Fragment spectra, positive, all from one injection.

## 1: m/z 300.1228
# STRONG (>20%)
268.0964 [C16H14NO3+]; 286.1068 [C16H16NO4+]
# WEAK (<20%)
89.0597; 94.8862; 133.0864; 259.7967; 268.1221
Annotation?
Likely formula C17H17NO4 ([M+H]+, ion C17H18NO4+). Observed at 477 s.
Possible structures for C17H17NO4 [M+H]+ (probability): COC(=O)c1cc2cc3c4c(c2oc1=O)CCCN4CCC3 (in silico), p=17%; COC(=O)c1cc2c([nH]c1=O)-c1cc(C)ccc1OCC2C, p=8%; not listed, p=75%

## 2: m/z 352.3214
# STRONG (>20%)
67.0546 [C5H7+]; 80.9479; 81.0702 [C6H9+]; 95.0857 [C7H11+]; 109.1012 [C8H13+]; 137.1327 [C10H17+]; 184.0736; 335.2946 [C22H39O2+]
# WEAK (<20%)
57.0704 [C4H9+]; 69.0702 [C5H9+]; 71.0859 [C5H11+]; 83.0857 [C6H11+]; 97.1012 [C7H13+]; 123.1169 [C9H15+]; 230.1413; 264.2683 [C18H34N+]; 336.2975; 352.3193 [C22H42NO2+ (precursor)]
What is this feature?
Best formula C22H41NO2 as [M+H]+; not identified further. Observed at 927 s.

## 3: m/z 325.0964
# STRONG (>20%)
156.0115 [C6H6NO2S+]; 168.0774 [C7H10N3O2+]; 169.0850; 170.0926 [C7H12N3O2+]; 325.0962 [C13H17N4O4S+ (precursor)]
# WEAK (<20%)
63.9022; 73.9553; 88.0944; 108.0446 [C6H6NO+]; 201.8933; 261.7906
Best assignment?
Likely formula C13H16N4O4S ([M+H]+, ion C13H17N4O4S+). Class: Benzene and substituted derivatives. Observed at 417 s.
Possible structures for C13H16N4O4S [M+H]+ (probability): COc1cc(N(C)S(=O)(=O)c2ccc(N)cc2)nc(OC)n1, p=24%; COc1cc(OC)nc(N(C)S(=O)(=O)c2ccc(N)cc2)n1, p=6%; not listed, p=70%

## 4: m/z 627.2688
# STRONG (>20%)
268.0965 [C16H14NO3+]; 286.1069 [C16H16NO4+]
# WEAK (<20%)
184.1114; 212.1073; 269.0997; 287.1099; 314.1378 [C18H20NO4+]
Annotation?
Composition C36H39N2O8+; not identified further. Class: Coumarins and derivatives. Observed at 543 s.
Possible structures for C18H19NO4 [2M+H]+ (probability): Coumarin 314, CCOC(=O)c1cc2cc3c4c(c2oc1=O)CCCN4CCC3, p=30%; not listed, p=70%

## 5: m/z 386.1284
# STRONG (>20%)
229.1086 [C12H13N4O+]; 230.1154 [C12H14N4O+•]; 231.1243 [C12H15N4O+]; 386.1284 [C18H20N5O3S+ (precursor)]
# WEAK (<20%)
106.0649 [C7H8N+]; 108.0447 [C6H6NO+]; 156.0112 [C6H6NO2S+]; 215.0929 [C11H11N4O+]; 232.9275; 293.0712 [C12H13N4O3S+]; 320.1493
Annotation?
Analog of Sulfapyrazole (Cc1cc(NS(=O)(=O)c2ccc(N)cc2)n(-c2ccccc2)n1); mass difference +57.0215, +C2H3NO. Likely C18H19N5O3S, observed as [M+H]+. The link is tentative. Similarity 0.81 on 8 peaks. Observed at 506 s.

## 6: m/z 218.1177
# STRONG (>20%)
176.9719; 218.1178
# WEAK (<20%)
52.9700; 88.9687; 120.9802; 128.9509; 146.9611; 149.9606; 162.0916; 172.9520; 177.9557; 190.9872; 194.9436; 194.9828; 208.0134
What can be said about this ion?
Not annotated. Observed at 559 s.

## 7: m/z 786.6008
# STRONG (>20%)
184.0734 [C5H15NO4P+]
# WEAK (<20%)
86.0966 [C5H12N+]; 124.9997 [C2H6O4P+]; 185.0768; 186.0772
Identity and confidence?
Lipid: PC 36:2 (C44H84NO8P, [M+H]+). Only the total of carbons and double bonds is known. Observed at 829 s.

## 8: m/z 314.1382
# STRONG (>20%)
149.0598 [C9H9O2+]; 268.0963 [C16H14NO3+]; 286.1061 [C16H16NO4+]
# WEAK (<20%)
57.0216; 64.9415; 75.1033; 84.9597; 105.0336 [C7H5O+]; 211.0365; 227.1064 [C15H15O2+]; 250.9032; 250.9366; 268.9125; 269.0984
Annotation?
Composition C18H20NO4+; not identified further. Class: Coumarins and derivatives. Observed at 613 s.

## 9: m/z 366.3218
# STRONG (>20%)
57.0704 [C4H9+]; 71.0859 [C5H11+]; 89.0598; 133.0861; 195.1228 [C8H19O5+]; 349.2957 [C19H41O5+]
# WEAK (<20%)
59.0495; 85.1013 [C6H13+]; 107.0704 [C4H11O3+]; 151.0971 [C6H15O4+]; 177.1117; 184.0736; 193.8002; 306.9913; 315.8867; 325.1043; 325.8700; 343.8784
What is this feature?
Likely formula C19H40O5 ([M+NH4]+, ion C19H44NO5+). Class: Organooxygen compounds. Observed at 747 s.
Possible structures for C19H40O5 [M+NH4]+ (probability): 2-[2-[2-(2-undecoxyethoxy)ethoxy]ethoxy]ethanol, CCCCCCCCCCCOCCOCCOCCOCCO, p=49%; not listed, p=51%

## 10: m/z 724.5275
# STRONG (>20%)
67.0547 [C5H7+]; 79.0545 [C6H7+]; 81.0701 [C6H9+]; 91.0543 [C7H7+]; 93.0699 [C7H9+]; 95.0856 [C7H11+]; 107.0856 [C8H11+]; 119.0854 [C9H11+]; 121.1013 [C9H13+]; 266.2841 [C18H36N+]; 361.2738 [C23H37O3+]; 364.2615
# WEAK (<20%)
69.0703 [C5H9+]; 105.0699 [C8H9+]; 131.0852 [C10H11+]; 133.1017 [C10H13+]; 203.1795 [C15H23+]; 269.2258 [C20H29+]
What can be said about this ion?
Composition C41H75NO7P+; not identified further. Class: Glycerophospholipids. Observed at 855 s.

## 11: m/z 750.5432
# STRONG (>20%)
57.0341 [C3H5O+]; 57.0704 [C4H9+]; 67.0548 [C5H7+]; 69.0703 [C5H9+]; 71.0861 [C5H11+]; 79.0546 [C6H7+]; 81.0700 [C6H9+]; 85.1012 [C6H13+]; 91.0544 [C7H7+]; 93.0701 [C7H9+]; 95.0856 [C7H11+]; 105.0701 [C8H9+]; 107.0856 [C8H11+]; 119.0856 [C9H11+]; 361.2738 [C23H37O3+]; 390.2760 [C20H41NO4P+]
# WEAK (<20%)
133.1014 [C10H13+]; 292.2999 [C20H38N+]
Best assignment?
Composition C43H77NO7P+; not identified further. Class: Glycerophospholipids. Observed at 926 s.

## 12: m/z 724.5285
# STRONG (>20%)
67.0546 [C5H7+]; 79.0544 [C6H7+]; 81.0699 [C6H9+]; 91.0545 [C7H7+]; 93.0699 [C7H9+]; 95.0857 [C7H11+]; 105.0700 [C8H9+]; 107.0855 [C8H11+]; 119.0856 [C9H11+]; 203.1794 [C15H23+]; 266.2838 [C18H36N+]; 361.2746 [C23H37O3+]; 364.2622
# WEAK (<20%)
69.0704 [C5H9+]; 97.0647 [C6H9O+]; 121.1018 [C9H13+]; 133.1013 [C10H13+]; 135.1172 [C10H15+]
Annotation?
Composition C41H75NO7P+; not identified further. Class: Glycerophospholipids. Observed at 877 s.

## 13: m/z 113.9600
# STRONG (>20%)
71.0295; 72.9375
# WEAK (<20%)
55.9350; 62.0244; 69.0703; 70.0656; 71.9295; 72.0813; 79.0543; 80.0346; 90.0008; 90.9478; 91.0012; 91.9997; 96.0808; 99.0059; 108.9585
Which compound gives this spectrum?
Unknown. Observed at 458 s.

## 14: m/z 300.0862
# STRONG (>20%)
300.0860 [C16H14NO5+ (precursor)]
# WEAK (<20%)
54.9143; 89.0598; 133.0860; 235.2386; 282.0762 [C16H12NO4+]
Which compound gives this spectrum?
The ion is best explained as C16H14NO5+. Observed at 379 s.

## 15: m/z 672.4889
# STRONG (>20%)
71.0859 [C5H11+]; 73.0287 [C3H5O2+]; 89.0598 [C4H9O2+]
# WEAK (<20%)
57.0704 [C4H9+]; 59.0494 [C3H7O+]; 66.0863; 73.0653 [C4H9O+]; 85.1013 [C6H13+]; 133.0861 [C6H13O3+]; 150.8380; 205.1073 [C9H17O5+]; 324.2258; 476.4822; 526.6612; 649.6497
Annotation?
Likely formula C33H66O12 ([M+NH4]+, ion C33H70NO12+). Observed at 887 s.

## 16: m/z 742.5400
# STRONG (>20%)
81.0702 [C6H9+]; 95.0855 [C7H11+]; 184.0735 [C5H15NO4P+]; 601.5197 [C39H69O4+]
# WEAK (<20%)
56.0602; 67.0548 [C5H7+]; 69.0704 [C5H9+]; 89.0817; 109.1014 [C8H13+]; 121.1015 [C9H13+]; 135.1167 [C10H15+]; 206.2186; 471.8457; 539.7214; 707.4962
What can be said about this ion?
Composition C41H77NO8P+; not identified further. Class: Glycerophospholipids. Observed at 916 s.

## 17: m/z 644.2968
# STRONG (>20%)
268.0965 [C16H14NO3+]; 286.1069 [C16H16NO4+]; 314.1379 [C18H20NO4+]
# WEAK (<20%)
269.0998; 287.1100; 315.1411
Annotation?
Composition C36H42N3O8+; not identified further. This ion alone may not settle the call. Observed at 542 s.

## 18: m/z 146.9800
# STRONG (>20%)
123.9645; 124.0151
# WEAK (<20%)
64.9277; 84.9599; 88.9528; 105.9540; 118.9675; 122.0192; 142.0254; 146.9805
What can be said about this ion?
No annotation. Observed at 694 s.

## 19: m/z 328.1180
# STRONG (>20%)
282.0750 [C16H12NO4+]; 300.0862 [C16H14NO5+]
# WEAK (<20%)
263.9046; 301.0894
Annotation?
Likely formula C18H17NO5 ([M+H]+, ion C18H18NO5+). Observed at 408 s.

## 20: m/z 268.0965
# STRONG (>20%)
268.0965 [C16H14NO3+ (precursor)]
# WEAK (<20%)
184.1125 [C13H14N+]; 212.1073 [C14H14NO+]; 213.1103; 221.9047; 227.9361; 240.1034 [C15H14NO2+]
Best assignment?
Composition C16H14NO3+; not identified further. Class: Coumarins and derivatives. Observed at 549 s.
Possible structures for C16H15NO4 [M+H-H2O]+ (probability): Coumarin 343, O=C(O)c1cc2cc3c4c(c2oc1=O)CCCN4CCC3, p=30%; not listed, p=70%

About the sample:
Acquired on: Q-Exactive plus
Run type: pooled QC
Study: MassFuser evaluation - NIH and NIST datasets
